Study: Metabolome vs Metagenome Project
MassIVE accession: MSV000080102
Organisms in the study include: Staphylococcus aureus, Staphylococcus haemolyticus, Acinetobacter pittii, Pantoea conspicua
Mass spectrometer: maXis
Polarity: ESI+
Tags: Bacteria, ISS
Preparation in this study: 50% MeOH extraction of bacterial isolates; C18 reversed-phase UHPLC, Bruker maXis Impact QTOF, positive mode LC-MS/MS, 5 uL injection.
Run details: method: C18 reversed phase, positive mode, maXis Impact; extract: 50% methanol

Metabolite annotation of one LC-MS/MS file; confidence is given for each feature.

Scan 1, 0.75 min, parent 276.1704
84.082 <15>
84.961 <8>
85.040 <10> [C3H5N2O+]
91.054 <68> [C7H7+]
92.060 <9>
112.075 <12> [C6H10NO+]
113.034 <33> [C4H5N2O2+]
119.071 <9>
120.080 <100> [C8H10N+]
121.081 <13>
125.071 <9> [C6H9N2O+]
128.047 <12>
129.103 <8> [C6H13N2O+]
130.063 <11>
131.066 <12>
136.079 <11>
144.076 <9> [C5H10N3O2+]
146.061 <10>
147.092 <10> [C9H11N2+]
149.024 <14>
158.068 <13>
169.101 <13> [C13H13+]
175.086 <91> [C10H11N2O+]
176.088 <13>
184.113 <8> [C13H14N+]
186.128 <45> [C13H16N+]
187.128 <9>
203.083 <24>
212.915 <8>
214.122 <8> [C14H16NO+]
231.150 <36> [C14H19N2O+]
232.149 <9>
234.952 <19>
259.143 <60> [C15H19N2O2+]
260.149 <13>
276.170 <15> [C15H22N3O2+ precursor]
-> The ion is C15H22N3O2+. Likely class: Carboxylic acids and derivatives. Confidence 1.00.
Possible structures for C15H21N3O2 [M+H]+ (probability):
- 3-(4-aminobutyl)-6-benzylpiperazine-2,5-dione, NCCCCC1NC(=O)C(Cc2ccccc2)NC1=O 0.41
- none of these 0.59

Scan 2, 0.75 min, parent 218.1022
81.072 <7>
84.961 <11>
89.011 <6>
98.060 <100> [C5H8NO+]
99.066 <8>
102.016 <6>
103.055 <8> [C8H7+]
109.993 <5>
110.069 <5>
112.075 <5> [C6H10NO+]
112.090 <7>
112.991 <7>
116.069 <35> [C5H10NO2+]
118.086 <5> [C5H12NO2+]
119.023 <5>
119.894 <5>
120.079 <5>
127.001 <5>
128.103 <6>
130.062 <5>
130.102 <6>
133.037 <7>
136.012 <5>
144.066 <52> [C6H10NO3+]
145.069 <14>
152.927 <5>
154.016 <8>
156.965 <6>
158.066 <5>
159.087 <5>
172.027 <6>
172.943 <5>
182.013 <5>
186.932 <5>
200.979 <5>
200.999 <6>
-> C9H16NO5+; most likely C9H15NO5 as [M+H]+. No structure assigned. Likely class: Carboxylic acids and derivatives. Confidence 0.98.
Possible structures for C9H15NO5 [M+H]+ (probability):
- 2-(propanoylamino)hexanedioic acid, CCC(=O)NC(CCCC(=O)O)C(=O)O (in silico) 0.13
- none of these 0.87

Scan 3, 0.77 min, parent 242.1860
84.081 <50> [C5H10N+]
85.038 <9>
86.094 <17>
95.048 <10> [C6H7O+]
95.073 <8>
96.081 <8> [C6H10N+]
97.067 <10>
98.047 <10>
99.062 <9>
107.069 <8>
110.094 <13>
112.075 <57> [C6H10NO+]
113.034 <35> [C4H5N2O2+]
113.108 <93> [C6H13N2+]
114.040 <28>
114.108 <15>
122.098 <13>
124.114 <11>
136.005 <9>
140.156 <8>
141.103 <100> [C7H13N2O+]
142.105 <22>
152.058 <8>
152.143 <47> [C10H18N+]
153.146 <11>
155.115 <11>
160.086 <8>
169.102 <12>
169.169 <10>
170.103 <25>
180.138 <25> [C11H18NO+]
197.164 <56> [C11H21N2O+]
198.166 <10>
207.150 <8> [C12H19N2O+]
225.159 <68> [C12H21N2O2+]
226.161 <9>
-> C12H24N3O2+; most likely C12H23N3O2 as [M+H]+. No structure assigned. Likely class: Carboxylic acids and derivatives. Confidence 0.82.
Possible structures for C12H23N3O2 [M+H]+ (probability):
- 3-(4-aminobutyl)-6-(2-methylpropyl)piperazine-2,5-dione, CC(C)CC1NC(=O)C(CCCCN)NC1=O 0.27
- 3-(4-aminobutyl)-6-[(2S)-butan-2-yl]piperazine-2,5-dione, CCC(C)C1NC(=O)C(CCCCN)NC1=O (in silico) 0.08
- none of these 0.65

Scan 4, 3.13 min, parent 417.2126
84.081 <3>
86.058 <5>
103.054 <5> [C8H7+]
115.055 <3>
116.071 <9> [C5H10NO2+]
119.075 <3>
120.080 <25> [C8H10N+]
121.044 <4>
121.084 <4>
125.068 <3>
127.086 <100> [C6H11N2O+]
128.089 <14>
129.102 <4>
145.100 <3>
155.007 <3>
155.082 <100> [C7H11N2O2+]
156.084 <14>
166.085 <5>
171.077 <6> [C7H11N2O3+]
182.050 <3>
208.095 <3>
209.094 <3>
217.134 <7> [C13H17N2O+]
220.067 <3>
223.091 <3>
234.101 <3>
245.127 <3>
255.064 <48> [C15H11O4+]
256.073 <8>
258.077 <3>
263.136 <7> [C9H19N4O5+]
269.095 <3>
274.150 <4>
302.149 <12> [C16H20N3O3+]
343.373 <3>
368.439 <3>
-> C21H29N4O5+; most likely C21H28N4O5 as [M+H]+. No structure assigned. Likely class: Polypeptides. Confidence 0.93.
Possible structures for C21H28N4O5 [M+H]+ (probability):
- NC(Cc1ccccc1)C(=O)N1CCCC1C(=O)NCC(=O)N1CCCC1C(=O)O 0.34
- NCC(=O)N1CCCC1C(=O)NC(Cc1ccccc1)C(=O)N1CCCC1C(=O)O (in silico) 0.12
- none of these 0.54

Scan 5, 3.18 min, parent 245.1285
91.057 <4>
93.070 <5> [C7H9+]
98.059 <15> [C5H8NO+]
103.056 <12>
104.062 <3>
105.067 <3>
120.080 <90> [C8H10N+]
121.083 <8>
125.071 <6> [C6H9N2O+]
126.041 <2>
126.077 <4>
131.047 <7>
137.070 <6> [C7H9N2O+]
148.074 <4>
153.066 <25> [C7H9N2O2+]
154.074 <100> [C7H10N2O2+•]
155.077 <12>
155.919 <2>
158.028 <2>
160.079 <2>
170.099 <2>
172.113 <22>
172.154 <2>
173.117 <5>
217.133 <5> [C13H17N2O+]
228.103 <4>
245.129 <7> [C14H17N2O2+ precursor]
-> The ion is C14H17N2O2+. Likely class: Carboxylic acids and derivatives. Confidence 1.00.

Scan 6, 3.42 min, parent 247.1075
86.097 <9>
91.053 <12>
106.991 <5>
107.864 <5>
113.041 <4>
115.054 <14> [C9H7+]
117.057 <11> [C8H7N+•]
118.064 <55> [C8H8N+]
119.067 <5>
128.067 <5>
130.065 <56> [C9H8N+]
130.936 <5>
131.068 <5>
132.081 <55> [C9H10N+]
132.886 <5>
133.085 <16>
142.065 <28> [C10H8N+]
143.073 <14> [C10H9N+•]
144.081 <32> [C10H10N+]
144.105 <10>
145.087 <10>
146.060 <90> [C9H8NO+]
147.065 <6>
154.013 <6>
156.092 <6>
158.084 <6>
159.092 <100> [C10H11N2+]
160.094 <18>
169.074 <8>
170.060 <48> [C11H8NO+]
171.064 <6>
181.044 <6>
183.095 <7>
188.071 <43> [C11H10NO2+]
189.071 <8>
201.102 <9> [C12H13N2O+]
-> Level 3: C13H14N2O3 | [M+H]+ | N-Acetyltryptophan or isomer | CC(O)=NC(Cc1c[nH]c2ccccc12)C(=O)O. Compound class: Organic acids and derivatives / Carboxylic acids and derivatives.

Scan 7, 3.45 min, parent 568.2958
102.057 <2>
120.080 <2>
127.085 <3>
167.081 <5> [C8H11N2O2+]
169.133 <100> [C9H17N2O+]
170.136 <10>
175.004 <2>
186.124 <3>
195.077 <6> [C9H11N2O3+]
197.129 <31> [C10H17N2O2+]
198.131 <5>
213.087 <5> [C9H13N2O4+]
227.105 <3>
231.169 <9>
241.081 <12> [C10H13N2O5+]
255.094 <8> [C6H15N4O7+]
284.122 <4>
285.129 <2>
292.128 <4>
310.144 <4>
310.214 <2>
328.222 <33> [C16H30N3O4+]
329.224 <12>
331.208 <3>
338.135 <26> [C15H20N3O6+]
339.135 <12>
391.197 <2>
409.205 <11>
410.207 <3>
437.198 <5>
438.206 <3>
-> C26H42N5O9+; most likely C26H41N5O9 as [M+H]+. No structure assigned. Likely class: Polypeptides. Confidence 0.95.
Possible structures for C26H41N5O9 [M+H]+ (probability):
- CC(C)CC(NC(=O)C(NC(=O)C1CCCN1C(=O)C(CCC(=O)O)NC(=O)C1CCC(=O)N1)C(C)C)C(=O)O (in silico) 0.08
- CCC(C)C(NC(=O)C(NC(=O)C1CCCN1C(=O)C(CCC(=O)O)NC(=O)C1CCC(=O)N1)C(C)C)C(=O)O (in silico) 0.03
- none of these 0.89

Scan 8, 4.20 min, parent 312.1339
92.049 <12> [C6H6N+]
103.052 <10>
108.043 <12> [C6H6NO+]
118.062 <8>
126.071 <6>
129.069 <8> [C10H9+]
130.066 <10> [C9H8N+]
143.048 <7>
146.059 <14> [C9H8NO+]
154.064 <9>
155.074 <7>
156.080 <57> [C11H10N+]
157.085 <21>
168.081 <10> [C12H10N+]
170.095 <14>
182.094 <8>
188.070 <17> [C11H10NO2+]
193.078 <9>
194.097 <37> [C14H12N+]
195.093 <12>
206.097 <9> [C15H12N+]
207.094 <9>
221.108 <8> [C15H13N2+]
222.109 <14>
223.121 <9> [C15H15N2+]
238.894 <8>
241.102 <7>
257.028 <7>
264.082 <8>
267.149 <6>
276.198 <6>
290.922 <7>
294.918 <7>
295.106 <100> [C17H15N2O3+]
296.110 <23>
312.132 <28> [C17H18N3O3+ precursor]
-> C17H18N3O3+; most likely C17H17N3O3 as [M+H]+. No structure assigned. Confidence 0.76.

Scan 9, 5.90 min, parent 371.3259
66.027 <8>
84.081 <80> [C5H10N+]
85.086 <29>
96.086 <10>
101.109 <8>
116.071 <10> [C5H10NO2+]
129.102 <47> [C6H13N2O+]
130.086 <100> [C6H12NO2+]
147.114 <57>
185.947 <10>
221.931 <8>
247.932 <9>
250.933 <9>
267.903 <9>
268.263 <22> [C17H34NO+]
297.987 <10>
308.998 <11>
313.945 <11>
314.213 <8>
330.934 <9>
331.946 <14>
354.301 <13> [C21H40NO3+]
369.298 <8>
371.326 <43> [C21H43N2O3+ precursor]
-> The ion is C21H43N2O3+. Confidence 1.00.

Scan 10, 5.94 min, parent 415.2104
84.955 <4>
86.979 <4>
91.054 <5> [C7H7+]
94.085 <6>
103.055 <5>
105.065 <4>
107.085 <16> [C8H11+]
109.098 <7>
116.062 <4>
117.068 <5>
117.084 <4>
118.093 <4>
119.085 <100> [C9H11+]
120.091 <16>
123.080 <4> [C8H11O+]
129.057 <5>
133.065 <8> [C9H9O+]
135.082 <12>
163.149 <4>
215.886 <4>
276.899 <4>
284.124 <4>
288.881 <4>
295.198 <5>
295.928 <4>
301.152 <4>
312.879 <4>
313.209 <4>
319.315 <4>
319.897 <5>
320.872 <4>
335.849 <5>
338.903 <4>
358.891 <4>
359.377 <4>
390.879 <4>
-> Best ion formula, uncertain: C22H32NaO6+. Confidence 0.81.

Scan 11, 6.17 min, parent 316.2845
88.076 <10> [C4H10NO+]
95.085 <10> [C7H11+]
105.038 <10>
106.085 <21>
119.051 <8>
123.113 <8>
131.080 <11>
147.075 <9>
149.061 <8>
157.065 <9>
162.888 <13>
169.150 <9>
195.125 <8>
199.975 <8>
201.157 <8>
213.013 <10>
228.935 <10>
229.911 <9>
230.101 <8>
243.206 <8>
246.766 <8>
255.230 <100> [C16H31O2+]
255.901 <9>
256.236 <16>
258.915 <11>
267.926 <8>
270.915 <8>
271.177 <8>
272.904 <8>
273.111 <8>
274.144 <9>
277.121 <8>
289.896 <9>
297.890 <10>
298.179 <8>
316.281 <14> [C18H38NO3+ precursor]
-> The ion is C18H38NO3+. Likely class: Fatty Acyls. Confidence 0.97.

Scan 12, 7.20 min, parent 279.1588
121.028 <17> [C7H5O2+]
122.030 <3>
149.023 <100> [C8H5O3+]
150.027 <11>
151.029 <4>
167.032 <3>
-> C16H23O4+; most likely C16H22O4 as [M+H]+. No structure assigned. Likely class: Benzene and substituted derivatives. Confidence 0.90.
Possible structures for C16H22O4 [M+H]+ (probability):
- Octyl hydrogen phthalate, CCCCCCCCOC(=O)c1ccccc1C(=O)O 0.23
- Diisobutyl phthalate, CC(C)COC(=O)c1ccccc1C(=O)OCC(C)C 0.09
- Dibutyl phthalate, CCCCOC(=O)c1ccccc1C(=O)OCCCC 0.07
- Butyl isobutyl phthalate, CCCCOC(=O)c1ccccc1C(=O)OCC(C)C 0.03
- none of these 0.58

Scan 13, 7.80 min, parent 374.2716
77.009 <5>
81.074 <4>
85.102 <6> [C6H13+]
87.033 <6>
89.997 <5>
90.976 <5>
95.085 <10> [C7H11+]
96.086 <5>
97.999 <6>
102.054 <9> [C4H8NO2+]
104.053 <45> [C4H10NS+]
106.049 <7>
112.959 <5>
123.120 <14>
124.119 <5>
133.031 <100> [C5H9O2S+]
134.035 <8>
135.032 <9>
137.136 <5>
140.142 <5>
150.058 <49> [C5H12NO2S+]
173.056 <5>
182.109 <5>
234.062 <5>
243.935 <6>
250.253 <9> [C17H32N+]
271.160 <5>
280.264 <15> [C18H34NO+]
281.264 <12>
292.022 <7>
326.267 <24> [C19H36NO3+]
327.276 <11>
328.855 <5>
331.217 <12>
331.955 <5>
334.844 <5>
-> C20H40NO3S+; most likely C20H39NO3S as [M+H]+. No structure assigned. Likely class: Carboxylic acids and derivatives. Confidence 0.95.
